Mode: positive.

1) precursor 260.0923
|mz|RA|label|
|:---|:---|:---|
|95.0857|3||
|97.0651|8|C6H9O+|
|109.0651|5|C7H9O+|
|109.1013|3||
|110.0602|3||
|111.0442|3||
|113.0600|4|C6H9O2+|
|115.0753|2||
|121.1013|8||
|123.0808|3||
|124.0758|13|C7H10NO+|
|125.0596|3||
|125.0836|16||
|137.0961|3||
|137.1323|2||
|161.1324|3||
|165.0910|3||
|169.0864|4||
|171.0675|2||
|181.1221|4||
|183.1023|4||
|186.0910|7|C12H12NO+ (loss of C2H2O3)|
|196.1415|2||
|207.1384|6||
|214.0864|44|C13H12NO2+ (loss of CH2O2)|
|214.1196|6||
|225.1124|3||
|225.1487|6||
|242.0813|100|C14H12NO3+ (loss of H2O)|
|243.1243|3||
|260.0920|25|C14H14NO4+ (precursor)|
Result: C14H14NO4+; most likely C14H13NO4 as [M+H]+. No structure assigned. Retention 277 s.

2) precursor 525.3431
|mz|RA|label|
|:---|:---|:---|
|73.0285|4|C3H5O2+|
|73.0648|2||
|81.0701|5|C6H9+|
|85.0649|3||
|87.0442|16|C4H7O2+|
|89.0599|100||
|97.0650|3||
|99.0444|2||
|99.0807|9|C6H11O+|
|107.0706|2||
|113.0959|3||
|131.0703|4|C6H11O3+|
|133.0859|71||
|134.0894|2||
|143.1064|4|C8H15O2+|
|175.0969|2||
|177.1120|21||
|187.1333|2||
|195.1227|3||
|221.1378|4||
|231.1600|2||
|235.1549|2||
|239.1489|5|C10H23O6+|
|283.1756|4||
|327.2019|4||
|371.2258|3||
|415.2540|3||
|508.3155|6||
Result: Level 4: C29H49O8+. Retention 272 s.

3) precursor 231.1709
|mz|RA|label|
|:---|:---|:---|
|55.0545|3||
|67.0543|4|C5H7+|
|69.0699|5|C5H9+|
|71.0492|3||
|81.0700|13|C6H9+|
|83.0857|3||
|93.0703|2||
|95.0858|3||
|107.0861|3||
|109.1015|4|C8H13+|
|119.0858|4|C9H11+|
|121.1012|2||
|123.1170|11|C9H15+|
|128.1434|66|C8H18N+|
|131.0855|3||
|133.1012|4||
|140.1432|7|C9H18N+ (loss of C2H5NO3)|
|141.1273|4||
|143.0854|4||
|145.1012|5||
|151.1118|6|C10H15O+ (loss of CH8N2O2)|
|157.1012|4||
|158.1540|100|C9H20NO+ (loss of C2H3NO2)|
|168.1383|9|C10H18NO+ (loss of CH5NO2)|
|169.1223|2||
|171.1168|6||
|173.0963|4||
|185.1325|6||
|186.1487|89|C10H20NO2+ (loss of CH3NO)|
|189.0909|2||
|189.1278|3||
|195.1167|3||
|203.1755|10|C10H23N2O2+ (loss of CO)|
|213.1302|7||
|213.1598|84|C11H21N2O2+ (loss of H2O)|
|231.1734|8||
Result: C11H23N2O3+; most likely C11H22N2O3 as [M+H]+. No structure assigned. Likely class: Carboxylic acids and derivatives. Retention 281 s.

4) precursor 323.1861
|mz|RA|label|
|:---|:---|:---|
|69.0699|56|C5H9+|
|71.0491|28|C4H7O+|
|81.0700|73|C6H9+|
|83.0493|64|C5H7O+|
|85.0649|34|C5H9O+|
|93.0702|48|C7H9+|
|95.0494|34|C6H7O+|
|95.0858|67|C7H11+|
|97.0651|61|C6H9O+|
|105.0701|42|C8H9+|
|107.0859|71|C8H11+|
|109.0651|70|C7H9O+|
|109.1014|63|C8H13+|
|111.0442|32|C6H7O2+|
|111.0806|44|C7H11O+|
|113.0599|34|C6H9O2+|
|119.0856|51|C9H11+|
|121.1013|61|C9H13+|
|123.0805|64|C8H11O+|
|123.1169|31|C9H15+|
|125.0962|37|C8H13O+|
|133.1011|47|C10H13+|
|135.0804|42|C9H11O+|
|135.1168|38|C10H15+|
|137.0960|37|C9H13O+|
|145.1013|33|C11H13+|
|147.1168|35|C11H15+|
|151.0754|58|C9H11O2+|
|159.1168|36|C12H15+|
|161.0962|30|C11H13O+|
|205.1222|35|C13H17O2+|
|223.1322|37|C13H19O3+|
|263.1644|35|C16H23O3+ (loss of C2H4O2)|
|287.1642|56|C18H23O3+ (loss of 2 H2O)|
|305.1739|73|C18H25O4+ (loss of H2O)|
|323.1855|100|C18H27O5+ (precursor)|
Result: Ion formula C18H27O5+; adduct and structure open. Retention 274 s.

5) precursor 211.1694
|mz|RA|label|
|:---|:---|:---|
|69.0699|6|C5H9+|
|71.0492|46|C4H7O+|
|79.0543|5|C6H7+|
|81.0700|11|C6H9+|
|85.0649|6|C5H9O+|
|87.0806|6|C5H11O+|
|93.0701|12|C7H9+|
|95.0494|5|C6H7O+|
|95.0858|15|C7H11+|
|99.0443|9|C5H7O2+|
|99.0807|7|C6H11O+|
|105.0702|42|C8H9+|
|107.0858|100|C8H11+|
|109.0651|6|C7H9O+|
|109.1015|10|C8H13+|
|111.0807|5|C7H11O+|
|119.0857|14||
|121.1013|7|C9H13+ (loss of C4H10O2)|
|123.0805|7|C8H11O+ (loss of C5H12O)|
|123.1169|10|C9H15+ (loss of C4H8O2)|
|125.0962|22|C8H13O+ (loss of C5H10O)|
|133.1011|25|C10H13+ (loss of C3H10O2)|
|135.0804|26||
|135.1167|28|C10H15+ (loss of C3H8O2)|
|137.0959|6|C9H13O+ (loss of C4H10O)|
|147.1169|10|C11H15+ (loss of C2H8O2)|
|151.1118|17|C10H15O+ (loss of C3H8O)|
|153.0910|5|C9H13O2+ (loss of C4H10)|
|153.1274|5|C10H17O+ (loss of C3H6O)|
|165.0910|5||
|165.1273|5|C11H17O+ (loss of C2H6O)|
|175.1120|13||
|175.1480|46|C13H19+ (loss of 2 H2O)|
|193.1221|21||
|193.1585|43|C13H21O+ (loss of H2O)|
|211.1692|12|C13H23O2+ (precursor)|
Result: C13H23O2+; most likely C13H22O2 as [M+H]+. No structure assigned. Retention 268 s.
Ranked candidates for C13H22O2 [M+H]+: CC(=O)CCC=C(C)CCC(=O)C(C)C (in silico): 0.09; C=C1CCC(O)C(C)(C)C1CCC(C)=O: 0.07; 4-(4-hydroxy-2,6,6-trimethylcyclohexen-1-yl)butan-2-one, CC(=O)CCC1=C(C)CC(O)CC1(C)C: 0.04; something else: 0.80

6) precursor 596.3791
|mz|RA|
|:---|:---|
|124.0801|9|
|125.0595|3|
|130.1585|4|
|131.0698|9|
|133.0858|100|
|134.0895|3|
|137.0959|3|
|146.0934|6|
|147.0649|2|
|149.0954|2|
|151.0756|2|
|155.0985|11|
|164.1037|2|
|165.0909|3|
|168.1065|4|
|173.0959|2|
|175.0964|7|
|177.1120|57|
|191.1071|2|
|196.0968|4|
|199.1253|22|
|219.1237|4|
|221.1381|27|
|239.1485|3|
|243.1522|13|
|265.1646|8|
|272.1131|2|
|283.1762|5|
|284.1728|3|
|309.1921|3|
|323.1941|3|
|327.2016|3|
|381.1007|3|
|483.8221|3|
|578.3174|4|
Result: No confident match or formula. Retention 273 s.

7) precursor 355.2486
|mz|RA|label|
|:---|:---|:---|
|69.0335|35|C4H5O+|
|69.0699|31|C5H9+|
|71.0492|55|C4H7O+|
|74.0964|41||
|81.0700|93|C6H9+|
|83.0493|38|C5H7O+|
|85.0650|31|C5H9O+|
|93.0702|56|C7H9+|
|95.0494|89|C6H7O+|
|95.0858|100|C7H11+|
|97.0652|52|C6H9O+|
|105.0702|33|C8H9+|
|107.0858|66|C8H11+|
|109.0651|48|C7H9O+|
|109.1014|60|C8H13+|
|111.0806|38|C7H11O+|
|119.0857|51|C9H11+|
|121.1014|76|C9H13+|
|123.0807|54|C8H11O+|
|123.1171|32|C9H15+|
|125.0962|45|C8H13O+|
|133.1012|50|C10H13+|
|135.1167|46|C10H15+|
|137.0961|55|C9H13O+|
|145.1012|36|C11H13+|
|147.1171|46|C11H15+|
|155.1067|40|C9H15O2+|
|159.1168|34|C12H15+|
|165.0910|51|C10H13O2+|
|187.1479|42|C14H19+|
|257.1288|49||
|273.1850|44|C18H25O2+ (loss of C2H10O3)|
|301.2156|33|C20H29O2+ (loss of 3 H2O)|
|319.2266|61|C20H31O3+ (loss of 2 H2O)|
|337.2370|63|C20H33O4+ (loss of H2O)|
|355.2469|64|C20H35O5+ (precursor)|
Result: Ion formula C20H35O5+; adduct and structure open. Retention 278 s.

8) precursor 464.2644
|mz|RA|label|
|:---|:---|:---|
|69.0698|7|C5H9+|
|74.0964|11|C4H12N+|
|81.0700|12|C6H9+|
|89.0598|8||
|93.0702|9|C7H9+|
|95.0858|7|C7H11+|
|97.0651|16|C6H9O+|
|99.0443|9|C5H7O2+|
|101.0599|10|C5H9O2+|
|109.0651|8|C7H9O+|
|111.0443|11|C6H7O2+|
|111.0807|6|C7H11O+|
|113.0598|6|C6H9O2+|
|115.0756|6|C6H11O2+|
|120.0445|10|C7H6NO+|
|123.0805|9|C8H11O+|
|125.0599|7|C7H9O2+|
|134.0601|7|C8H8NO+|
|169.0860|7|C9H13O3+|
|170.0597|9|C11H8NO+|
|184.0758|7|C12H10NO+|
|198.0913|8|C13H12NO+|
|216.1015|8|C13H14NO2+|
|226.0860|10|C14H12NO2+|
|232.1330|10|C14H18NO2+|
|244.0969|26|C14H14NO3+|
|254.1542|11|C17H20NO+|
|266.1540|11||
|280.1184|9|C14H18NO5+|
|284.1645|10|C18H22NO2+|
|298.1800|10|C19H24NO2+|
|392.2220|8|C25H30NO3+ (loss of H8O4)|
|410.2318|27|C25H32NO4+ (loss of 3 H2O)|
|428.2427|100|C25H34NO5+ (loss of 2 H2O)|
|446.2531|83|C25H36NO6+ (loss of H2O)|
|464.2644|58|C25H38NO7+ (precursor)|
Result: Ion formula C25H38NO7+; adduct and structure open. Retention 274 s.

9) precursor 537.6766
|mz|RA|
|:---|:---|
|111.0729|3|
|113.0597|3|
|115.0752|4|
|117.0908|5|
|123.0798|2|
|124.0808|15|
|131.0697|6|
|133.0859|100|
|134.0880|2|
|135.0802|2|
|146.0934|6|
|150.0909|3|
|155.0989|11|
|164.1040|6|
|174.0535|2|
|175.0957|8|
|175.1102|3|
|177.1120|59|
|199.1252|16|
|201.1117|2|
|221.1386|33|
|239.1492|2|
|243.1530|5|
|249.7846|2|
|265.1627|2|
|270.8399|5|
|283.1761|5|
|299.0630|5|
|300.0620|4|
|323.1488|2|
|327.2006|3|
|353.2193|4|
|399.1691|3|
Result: Unknown. Retention 268 s.

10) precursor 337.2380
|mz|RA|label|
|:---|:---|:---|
|69.0335|9|C4H5O+|
|69.0699|11|C5H9+|
|71.0492|8|C4H7O+|
|81.0700|11|C6H9+|
|83.0492|7|C5H7O+|
|85.0649|18|C5H9O+|
|93.0702|14|C7H9+|
|95.0494|8|C6H7O+|
|95.0858|12|C7H11+|
|97.0651|15|C6H9O+|
|99.0444|11|C5H7O2+|
|105.0702|8|C8H9+|
|107.0858|15|C8H11+|
|109.0651|15|C7H9O+|
|109.1015|11|C8H13+|
|111.0807|27|C7H11O+|
|113.0599|13|C6H9O2+|
|119.0858|10|C9H11+|
|121.1012|13|C9H13+|
|123.0806|14|C8H11O+|
|125.0598|30|C7H9O2+|
|125.0962|100|C8H13O+|
|133.1012|9|C10H13+|
|135.0803|8|C9H11O+|
|135.1166|8|C10H15+|
|137.0959|9|C9H13O+|
|145.1011|8|C11H13+|
|147.1170|9|C11H15+|
|149.0961|8|C10H13O+|
|159.1168|8|C12H15+|
|163.1117|9|C11H15O+|
|164.0705|45||
|207.1379|11|C13H19O2+|
|301.2171|10|C20H29O2+ (loss of 2 H2O)|
|319.2268|20|C20H31O3+ (loss of H2O)|
|337.2384|14|C20H33O4+ (precursor)|
Result: Ion formula C20H33O4+; adduct and structure open. Retention 272 s.

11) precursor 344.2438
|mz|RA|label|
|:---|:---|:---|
|67.0543|16|C5H7+|
|74.0965|49||
|81.0700|29|C6H9+|
|83.0493|16|C5H7O+|
|93.0701|23|C7H9+|
|95.0858|29|C7H11+|
|97.0651|30|C6H9O+|
|101.0600|17|C5H9O2+|
|105.0702|18|C8H9+|
|107.0858|23|C8H11+|
|109.0651|25|C7H9O+|
|109.1014|29|C8H13+|
|111.0444|17|C6H7O2+|
|111.0807|20|C7H11O+|
|113.0598|23|C6H9O2+|
|119.0856|25|C9H11+|
|121.1013|26|C9H13+|
|123.0804|30|C8H11O+|
|125.0597|16|C7H9O2+|
|127.0752|16|C7H11O2+|
|133.1011|20|C10H13+|
|137.0959|18|C9H13O+|
|139.0753|16|C8H11O2+|
|145.1014|25|C11H13+|
|159.1170|19|C12H15+|
|161.0961|16|C11H13O+|
|169.0861|23|C9H13O3+|
|171.1164|18|C13H15+|
|179.1064|15|C11H15O2+|
|194.9405|22||
|255.1744|28|C18H23O+ (loss of H11NO4)|
|273.1846|100|C18H25O2+ (loss of H9NO3)|
|291.1593|20||
|291.1959|49|C18H27O3+ (loss of 2 H2O + NH3)|
|309.1700|26||
|309.2065|23|C18H29O4+ (loss of H2O + NH3)|
Result: Ion formula C18H34NO5+; adduct and structure open. Retention 272 s.

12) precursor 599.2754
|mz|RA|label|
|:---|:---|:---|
|70.0652|61|C4H8N+|
|81.0701|4||
|89.0598|3||
|98.0606|3||
|99.0556|10|C4H7N2O+|
|114.0553|4|C5H8NO2+|
|123.1169|6|C9H15+|
|128.1434|5|C8H18N+|
|136.0756|10|C8H10NO+|
|140.1430|3||
|141.0655|3||
|149.0267|16|C5H9O3S+|
|151.1114|4||
|162.0585|4|C6H12NO2S+|
|168.1384|5|C10H18NO+|
|202.0857|3||
|213.1597|9|C11H21N2O2+|
|225.1598|5|C12H21N2O2+|
|229.1552|2||
|251.1032|6|C12H15N2O4+|
|270.1813|83|C13H24N3O3+|
|279.1352|6|C14H19N2O4+|
|281.1863|6|C15H25N2O3+|
|308.1972|24|C16H26N3O3+|
|326.2078|32|C16H28N3O4+|
|327.1913|2||
|336.1924|8|C17H26N3O4+|
|343.1299|3||
|354.2026|19|C17H28N3O5+|
|400.1903|5||
|418.2004|100||
|489.2689|4||
|517.2648|4||
|535.2758|26|C26H39N4O8+ (loss of CH4OS)|
|581.2642|4||
|599.2750|3|C27H43N4O9S+ (precursor)|
Result: C27H43N4O9S+; most likely C27H42N4O9S as [M+H]+. No structure assigned. Likely class: Carboxylic acids and derivatives. Retention 282 s.

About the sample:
Source given for the study: Cyanobacteria
Instrument: Q Exactive
Preparation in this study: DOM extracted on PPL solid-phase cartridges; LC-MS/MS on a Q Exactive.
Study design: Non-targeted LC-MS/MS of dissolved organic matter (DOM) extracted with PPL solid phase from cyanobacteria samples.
Material: dissolved organic matter PPL extract
Extract: PPL solid phase extraction
Data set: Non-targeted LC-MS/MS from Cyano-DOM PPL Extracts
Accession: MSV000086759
